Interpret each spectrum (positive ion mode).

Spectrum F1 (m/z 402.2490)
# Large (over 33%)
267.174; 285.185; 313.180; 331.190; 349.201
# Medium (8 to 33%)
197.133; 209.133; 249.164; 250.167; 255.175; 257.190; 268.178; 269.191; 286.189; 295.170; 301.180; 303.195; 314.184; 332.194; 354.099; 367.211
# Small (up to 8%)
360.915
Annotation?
Ion C20H36NO7+, likely [M+NH4]+ of C20H32O7; structure open. Confidence 0.99. Retention 40 s.
Fragment ions: m/z 349.201 C20H29O5+; m/z 331.190 C20H27O4+; m/z 313.180 C20H25O3+; m/z 303.195 C19H27O3+; m/z 301.180 C19H25O3+; m/z 285.185 C19H25O2+; m/z 269.191 C19H25O+; m/z 267.174 C19H23O+; m/z 257.190 C18H25O+; m/z 255.175 C18H23O+; m/z 209.133 C16H17+; m/z 197.133 C15H17+
Possible structures for C20H32O7 [M+NH4]+ (probability): CC1(C(=O)O)CCCC2(C)C1C(O)C(O)C13CC(CO)C(O)(C1)C(O)CC23 0.15; none of these 0.85

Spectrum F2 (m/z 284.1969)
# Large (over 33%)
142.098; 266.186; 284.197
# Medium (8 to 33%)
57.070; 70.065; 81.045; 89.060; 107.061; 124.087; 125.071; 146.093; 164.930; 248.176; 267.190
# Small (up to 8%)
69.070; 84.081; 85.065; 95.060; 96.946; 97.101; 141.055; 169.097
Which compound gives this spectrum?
Ion C14H26N3O3+, likely [M+H]+ of C14H25N3O3; structure open. Confidence 0.95. Retention 41 s.
Fragment ions: m/z 284.197 precursor; m/z 266.186 C14H24N3O2+; m/z 248.176 C14H22N3O+; m/z 169.097 C8H13N2O2+; m/z 146.093 C5H12N3O2+; m/z 142.098 C6H12N3O+; m/z 141.055 C7H9O3+; m/z 125.071 C6H9N2O+; m/z 124.087 C6H10N3+; m/z 107.061 C6H7N2+; m/z 97.101 C7H13+; m/z 95.060 C5H7N2+; m/z 85.065 C5H9O+; m/z 84.081 C5H10N+; m/z 81.045 C4H5N2+; m/z 70.065 C4H8N+; m/z 69.070 C5H9+; m/z 57.070 C4H9+
Possible structures for C14H25N3O3 [M+H]+ (probability): CCCCCC(O)CC(=O)NC(CO)Cc1cnc[nH]1 (in silico) 0.07; CCC(O)CCCCC(=O)NC(CO)Cc1cnc[nH]1 (in silico) 0.03; O=C(CCCCCCCO)NC(CO)Cc1cnc[nH]1 (in silico) 0.03; none of these 0.87

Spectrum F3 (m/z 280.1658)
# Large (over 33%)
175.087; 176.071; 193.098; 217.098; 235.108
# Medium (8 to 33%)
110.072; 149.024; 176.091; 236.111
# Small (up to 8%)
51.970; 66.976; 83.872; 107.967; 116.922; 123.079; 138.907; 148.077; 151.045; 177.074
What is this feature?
Ion formula C14H22N3O3+; adduct and structure open. Confidence 0.97. Retention 59 s.
Fragment ions: m/z 235.108 C12H15N2O3+; m/z 217.098 C12H13N2O2+; m/z 193.098 C10H13N2O2+; m/z 176.071 C10H10NO2+; m/z 175.087 C10H11N2O+; m/z 149.024 C8H5O3+; m/z 110.072 C5H8N3+

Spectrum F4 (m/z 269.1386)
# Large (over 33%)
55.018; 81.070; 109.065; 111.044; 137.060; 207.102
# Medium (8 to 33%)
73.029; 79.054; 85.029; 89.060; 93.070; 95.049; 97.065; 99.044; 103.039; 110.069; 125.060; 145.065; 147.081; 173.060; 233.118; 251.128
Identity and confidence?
Ion formula C14H21O5+; adduct and structure open. Confidence 0.97. Retention 63 s.
Fragment ions: m/z 251.128 C14H19O4+; m/z 233.118 C14H17O3+; m/z 207.102 C12H15O3+; m/z 173.060 C11H9O2+; m/z 147.081 C10H11O+; m/z 145.065 C10H9O+; m/z 137.060 C8H9O2+; m/z 125.060 C7H9O2+; m/z 111.044 C6H7O2+; m/z 109.065 C7H9O+; m/z 103.039 C4H7O3+; m/z 99.044 C5H7O2+; m/z 97.065 C6H9O+; m/z 95.049 C6H7O+; m/z 93.070 C7H9+; m/z 89.060 C4H9O2+; m/z 85.029 C4H5O2+; m/z 81.070 C6H9+; m/z 79.054 C6H7+; m/z 73.029 C3H5O2+; m/z 55.018 C3H3O+

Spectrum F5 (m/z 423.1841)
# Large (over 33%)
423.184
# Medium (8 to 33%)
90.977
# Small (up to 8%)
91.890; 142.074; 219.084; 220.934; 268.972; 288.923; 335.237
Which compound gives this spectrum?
No confident match or formula. Retention 65 s.

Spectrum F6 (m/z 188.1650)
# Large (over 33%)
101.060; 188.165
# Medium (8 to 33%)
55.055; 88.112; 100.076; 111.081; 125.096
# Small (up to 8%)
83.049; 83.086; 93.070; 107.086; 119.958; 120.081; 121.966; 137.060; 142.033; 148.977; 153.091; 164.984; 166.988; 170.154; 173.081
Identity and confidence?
Ion C10H22NO2+, likely [M+H]+ of C10H21NO2; structure open. Confidence 0.93. Retention 82 s.
Fragment ions: m/z 188.165 precursor; m/z 170.154 C10H20NO+; m/z 125.096 C8H13O+; m/z 111.081 C7H11O+; m/z 107.086 C8H11+; m/z 101.060 C5H9O2+; m/z 100.076 C5H10NO+; m/z 93.070 C7H9+; m/z 88.112 C5H14N+; m/z 83.086 C6H11+; m/z 83.049 C5H7O+; m/z 55.055 C4H7+

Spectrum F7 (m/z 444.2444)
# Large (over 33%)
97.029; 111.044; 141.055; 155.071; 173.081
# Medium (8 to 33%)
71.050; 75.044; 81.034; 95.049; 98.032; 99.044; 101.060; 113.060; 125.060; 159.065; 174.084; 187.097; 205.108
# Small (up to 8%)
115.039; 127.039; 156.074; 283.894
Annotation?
Ion C18H38NO11+, likely [M+NH4]+ of C18H34O11; structure open. Likely class: Organooxygen compounds. Confidence 0.93. Retention 115 s.
Fragment ions: m/z 205.108 C9H17O5+; m/z 187.097 C9H15O4+; m/z 173.081 C8H13O4+; m/z 159.065 C7H11O4+; m/z 155.071 C8H11O3+; m/z 141.055 C7H9O3+; m/z 127.039 C6H7O3+; m/z 125.060 C7H9O2+; m/z 115.039 C5H7O3+; m/z 113.060 C6H9O2+; m/z 111.044 C6H7O2+; m/z 101.060 C5H9O2+; m/z 99.044 C5H7O2+; m/z 97.029 C5H5O2+; m/z 95.049 C6H7O+; m/z 81.034 C5H5O+; m/z 75.044 C3H7O2+; m/z 71.050 C4H7O+
Possible structures for C18H34O11 [M+NH4]+ (probability): COCC1OC(OC2C(COC)OC(O)C(OC)C2OC)C(OC)C(OC)C1O 0.27; COCC1OC(OC2C(CO)OC(O)C(OC)C2OC)C(OC)C(OC)C1OC 0.06; none of these 0.67

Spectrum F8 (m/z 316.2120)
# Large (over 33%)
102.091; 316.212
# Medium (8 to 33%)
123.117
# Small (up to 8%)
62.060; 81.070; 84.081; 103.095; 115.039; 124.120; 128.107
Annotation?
Ion C16H30NO5+, likely [M+H]+ of C16H29NO5; structure open. Confidence 0.91. Retention 124 s.
Fragment ions: m/z 316.212 precursor; m/z 123.117 C9H15+; m/z 102.091 C5H12NO+; m/z 81.070 C6H9+; m/z 62.060 C2H8NO+
Possible structures for C16H29NO5 [M+H]+ (probability): COC(=O)CCC(=O)OCCN1C(C)(C)CC(O)CC1(C)C 0.11; CC1(C)CC(OC(=O)CCCC(=O)O)CC(C)(C)N1CCO (in silico) 0.03; COC(=O)CCC(=O)OC1CC(C)(C)N(CCO)C(C)(C)C1 (in silico) 0.03; none of these 0.83

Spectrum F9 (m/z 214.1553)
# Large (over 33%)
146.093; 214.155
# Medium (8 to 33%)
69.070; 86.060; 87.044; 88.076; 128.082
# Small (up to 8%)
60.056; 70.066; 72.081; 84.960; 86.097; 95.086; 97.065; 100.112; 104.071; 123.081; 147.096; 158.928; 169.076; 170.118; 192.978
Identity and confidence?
Ion C10H20N3O2+, likely [M+H]+ of C10H19N3O2; structure open. Confidence 0.94. Retention 126 s.
Fragment ions: m/z 214.155 precursor; m/z 146.093 C5H12N3O2+; m/z 128.082 C5H10N3O+; m/z 123.081 C8H11O+; m/z 104.071 C4H10NO2+; m/z 100.112 C6H14N+; m/z 97.065 C6H9O+; m/z 95.086 C7H11+; m/z 88.076 C4H10NO+; m/z 87.044 C4H7O2+; m/z 86.060 C4H8NO+; m/z 72.081 C4H10N+; m/z 70.066 C4H8N+; m/z 69.070 C5H9+
Possible structures for C10H19N3O2 [M+H]+ (probability): N-(3-carboxypropyl)-N-(3-methyl-2-butenyl) guanidine, CC(C)=CCN(CCCC(=O)O)C(=N)N 0.19; CC(C)=CCNC(N)=NCCCC(=O)O 0.09; CC(C)=CCOC(=O)CCCN=C(N)N (in silico) 0.08; none of these 0.64

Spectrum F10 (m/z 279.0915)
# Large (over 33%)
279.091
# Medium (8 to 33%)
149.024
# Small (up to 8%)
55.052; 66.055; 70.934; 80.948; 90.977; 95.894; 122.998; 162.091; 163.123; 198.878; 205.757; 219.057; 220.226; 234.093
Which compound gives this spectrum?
No confident match or formula. Retention 127 s.

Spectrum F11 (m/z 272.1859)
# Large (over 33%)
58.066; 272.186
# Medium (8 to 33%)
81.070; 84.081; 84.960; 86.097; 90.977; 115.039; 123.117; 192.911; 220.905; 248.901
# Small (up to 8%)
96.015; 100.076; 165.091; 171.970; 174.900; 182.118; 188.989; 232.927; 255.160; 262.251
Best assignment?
Ion C14H26NO4+, likely [M+H]+ of C14H25NO4; structure open. Confidence 0.95. Retention 132 s.
Fragment ions: m/z 272.186 precursor; m/z 255.160 C14H23O4+; m/z 182.118 C10H16NO2+; m/z 123.117 C9H15+; m/z 115.039 C5H7O3+; m/z 100.076 C5H10NO+; m/z 86.097 C5H12N+; m/z 84.081 C5H10N+; m/z 81.070 C6H9+; m/z 58.066 C3H8N+
Possible structures for C14H25NO4 [M+H]+ (probability): CC1(C)CC(OC(=O)CCCC(=O)O)CC(C)(C)N1 0.35; COC(=O)CCC(=O)OC1CC(C)(C)NC(C)(C)C1 0.26; CC(CC(=O)OC1CC(C)(C)NC(C)(C)C1)C(=O)O 0.05; none of these 0.34

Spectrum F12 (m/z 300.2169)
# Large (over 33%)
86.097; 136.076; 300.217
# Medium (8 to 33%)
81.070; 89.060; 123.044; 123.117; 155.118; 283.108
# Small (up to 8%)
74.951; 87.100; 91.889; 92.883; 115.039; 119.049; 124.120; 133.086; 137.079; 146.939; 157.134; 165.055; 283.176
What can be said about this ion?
Ion formula C16H30NO4+; adduct and structure open. Confidence 0.99. Retention 139 s.
Fragment ions: m/z 300.217 precursor; m/z 165.055 C9H9O3+; m/z 136.076 C8H10NO+; m/z 123.117 C9H15+; m/z 123.044 C7H7O2+; m/z 115.039 C5H7O3+; m/z 86.097 C5H12N+; m/z 81.070 C6H9+
Possible structures for C16H29NO4 [M+H]+ (probability): CCN1C(C)(C)CC(OC(=O)CCCC(=O)O)CC1(C)C (in silico) 0.11; CCN1C(C)(C)CC(OC(=O)CCC(=O)OC)CC1(C)C 0.04; CN1C(C)(C)CC(OC(=O)CCCCC(=O)O)CC1(C)C 0.04; none of these 0.81

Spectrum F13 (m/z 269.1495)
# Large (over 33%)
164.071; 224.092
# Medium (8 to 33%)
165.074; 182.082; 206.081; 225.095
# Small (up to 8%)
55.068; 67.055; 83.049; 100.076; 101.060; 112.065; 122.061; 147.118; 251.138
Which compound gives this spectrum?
Ion C13H21N2O4+, likely [M+NH4]+ of C13H17NO4; structure open. Confidence 0.87. Retention 139 s.
Fragment ions: m/z 224.092 C11H14NO4+; m/z 206.081 C11H12NO3+; m/z 182.082 C9H12NO3+; m/z 164.071 C9H10NO2+; m/z 147.118 C11H15+; m/z 122.061 C7H8NO+; m/z 101.060 C5H9O2+; m/z 100.076 C5H10NO+; m/z 83.049 C5H7O+; m/z 67.055 C5H7+

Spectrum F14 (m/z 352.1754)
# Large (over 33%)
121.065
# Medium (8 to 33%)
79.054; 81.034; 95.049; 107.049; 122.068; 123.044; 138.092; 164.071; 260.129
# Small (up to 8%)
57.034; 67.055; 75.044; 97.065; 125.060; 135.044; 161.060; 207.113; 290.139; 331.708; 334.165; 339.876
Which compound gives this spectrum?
Ion C18H26NO6+, likely [M+H]+ of C18H25NO6; structure open. Confidence 0.89. Retention 140 s.
Fragment ions: m/z 334.165 C18H24NO5+; m/z 290.139 C16H20NO4+; m/z 260.129 C15H18NO3+; m/z 164.071 C9H10NO2+; m/z 138.092 C8H12NO+; m/z 135.044 C8H7O2+; m/z 123.044 C7H7O2+; m/z 121.065 C8H9O+; m/z 107.049 C7H7O+; m/z 95.049 C6H7O+; m/z 81.034 C5H5O+; m/z 79.054 C6H7+; m/z 75.044 C3H7O2+; m/z 67.055 C5H7+
Possible structures for C18H25NO6 [M+H]+ (probability): CC(O)C(O)C(O)C(O)C=CC=CC(=O)NCCc1ccc(O)cc1 (in silico) 0.21; none of these 0.79

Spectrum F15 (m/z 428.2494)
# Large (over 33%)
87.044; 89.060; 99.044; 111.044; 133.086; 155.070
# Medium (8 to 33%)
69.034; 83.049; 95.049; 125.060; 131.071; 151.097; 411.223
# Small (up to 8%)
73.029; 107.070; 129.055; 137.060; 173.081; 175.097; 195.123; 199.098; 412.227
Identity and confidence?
Ion C18H38NO10+, likely [M+NH4]+ of C18H34O10; structure open. Confidence 0.97. Retention 141 s.
Fragment ions: m/z 411.223 C18H35O10+; m/z 199.098 C10H15O4+; m/z 195.123 C8H19O5+; m/z 175.097 C8H15O4+; m/z 173.081 C8H13O4+; m/z 155.070 C8H11O3+; m/z 151.097 C6H15O4+; m/z 137.060 C8H9O2+; m/z 133.086 C6H13O3+; m/z 131.071 C6H11O3+; m/z 129.055 C6H9O3+; m/z 125.060 C7H9O2+; m/z 111.044 C6H7O2+; m/z 107.070 C4H11O3+; m/z 99.044 C5H7O2+; m/z 95.049 C6H7O+; m/z 89.060 C4H9O2+; m/z 87.044 C4H7O2+; m/z 83.049 C5H7O+; m/z 73.029 C3H5O2+; m/z 69.034 C4H5O+

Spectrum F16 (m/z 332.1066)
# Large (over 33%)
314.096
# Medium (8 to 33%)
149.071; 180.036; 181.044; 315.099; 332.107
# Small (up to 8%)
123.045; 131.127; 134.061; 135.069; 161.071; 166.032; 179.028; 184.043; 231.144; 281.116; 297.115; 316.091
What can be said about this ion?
Ion C16H18N3O3S+, likely [M+H]+ of C16H17N3O3S; structure open. Likely class: Benzimidazoles. Confidence 0.98. Retention 143 s.
Fragment ions: m/z 332.107 precursor; m/z 314.096 C16H16N3O2S+; m/z 181.044 C8H9N2OS+; m/z 180.036 C8H8N2OS+•; m/z 166.032 C8H8NOS+; m/z 149.071 C8H9N2O+; m/z 123.045 C7H7O2+
Possible structures for C16H17N3O3S [M+H]+ (probability): COc1ccc2nc(SCc3[nH]cc(C)c(=O)c3CO)[nH]c2c1 (in silico) 0.16; COc1ccc2nc(S(=O)Cc3[nH]cc(C)c(=O)c3C)[nH]c2c1 0.05; none of these 0.79

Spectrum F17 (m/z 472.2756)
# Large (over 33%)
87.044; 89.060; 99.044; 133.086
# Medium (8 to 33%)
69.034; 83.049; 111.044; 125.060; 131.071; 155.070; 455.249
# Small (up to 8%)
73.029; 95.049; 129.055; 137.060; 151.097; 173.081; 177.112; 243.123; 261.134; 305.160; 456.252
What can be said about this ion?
Ion C20H42NO11+, likely [M+NH4]+ of C20H38O11; structure open. Confidence 0.96. Retention 148 s.
Fragment ions: m/z 455.249 C20H39O11+; m/z 243.123 C12H19O5+; m/z 177.112 C8H17O4+; m/z 173.081 C8H13O4+; m/z 155.070 C8H11O3+; m/z 151.097 C6H15O4+; m/z 137.060 C8H9O2+; m/z 133.086 C6H13O3+; m/z 131.071 C6H11O3+; m/z 129.055 C6H9O3+; m/z 125.060 C7H9O2+; m/z 111.044 C6H7O2+; m/z 99.044 C5H7O2+; m/z 95.049 C6H7O+; m/z 89.060 C4H9O2+; m/z 87.044 C4H7O2+; m/z 83.049 C5H7O+; m/z 73.029 C3H5O2+; m/z 69.034 C4H5O+
Possible structures for C20H38O11 [M+NH4]+ (probability): OCCOCCOCCOCCOC1COC2C(OCCOCCOCCO)COC12 (in silico) 0.12; OCCOCCOCCOCCOC=COC=COCCOCCOCCOCCO (in silico) 0.03; none of these 0.85

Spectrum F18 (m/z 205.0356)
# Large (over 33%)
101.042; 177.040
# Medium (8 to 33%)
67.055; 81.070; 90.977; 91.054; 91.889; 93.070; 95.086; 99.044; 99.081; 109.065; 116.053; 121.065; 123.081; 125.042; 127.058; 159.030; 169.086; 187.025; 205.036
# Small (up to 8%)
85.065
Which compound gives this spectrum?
Ion formula C8H13O2S2+; adduct and structure open. This ion alone may not settle the call. Confidence 0.93. Retention 154 s.
Fragment ions: m/z 205.036 precursor; m/z 187.025 C8H11OS2+; m/z 177.040 C7H13OS2+; m/z 159.030 C7H11S2+; m/z 127.058 C7H11S+; m/z 125.042 C7H9S+; m/z 123.081 C8H11O+; m/z 121.065 C8H9O+; m/z 109.065 C7H9O+; m/z 101.042 C5H9S+; m/z 99.081 C6H11O+; m/z 99.044 C5H7O2+; m/z 95.086 C7H11+; m/z 93.070 C7H9+; m/z 91.054 C7H7+; m/z 85.065 C5H9O+; m/z 81.070 C6H9+; m/z 67.055 C5H7+

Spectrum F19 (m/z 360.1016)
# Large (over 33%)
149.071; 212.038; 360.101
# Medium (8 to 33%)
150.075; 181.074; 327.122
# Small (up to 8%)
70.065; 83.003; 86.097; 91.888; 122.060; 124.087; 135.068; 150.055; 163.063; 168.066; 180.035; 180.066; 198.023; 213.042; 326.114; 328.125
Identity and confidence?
C17H17N3O4S, [M+H]+: Omeprazole sulfide 5-carboxylic acid or an isomer (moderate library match). COc1ccc2[nH]c(SCc3ncc(C(=O)O)c(OC)c3C)nc2c1. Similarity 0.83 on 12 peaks. Retention 158 s.
Fragment ions: m/z 360.101 precursor; m/z 327.122 C17H17N3O4+•; m/z 326.114 C17H16N3O4+; m/z 212.038 C9H10NO3S+; m/z 180.066 C9H10NO3+; m/z 150.055 C8H8NO2+; m/z 149.071 C8H9N2O+; m/z 122.060 C7H8NO+

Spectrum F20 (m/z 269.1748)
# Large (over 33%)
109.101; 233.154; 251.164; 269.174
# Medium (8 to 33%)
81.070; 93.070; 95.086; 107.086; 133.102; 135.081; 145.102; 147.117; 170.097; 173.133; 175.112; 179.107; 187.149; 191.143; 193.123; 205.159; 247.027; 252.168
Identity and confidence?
Ion formula C15H25O4+; adduct and structure open. Confidence 0.99. Retention 158 s.
Fragment ions: m/z 269.174 precursor; m/z 251.164 C15H23O3+; m/z 233.154 C15H21O2+; m/z 205.159 C14H21O+; m/z 193.123 C12H17O2+; m/z 191.143 C13H19O+; m/z 187.149 C14H19+; m/z 179.107 C11H15O2+; m/z 175.112 C12H15O+; m/z 173.133 C13H17+; m/z 147.117 C11H15+; m/z 145.102 C11H13+; m/z 135.081 C9H11O+; m/z 133.102 C10H13+; m/z 109.101 C8H13+; m/z 107.086 C8H11+; m/z 95.086 C7H11+; m/z 93.070 C7H9+; m/z 81.070 C6H9+
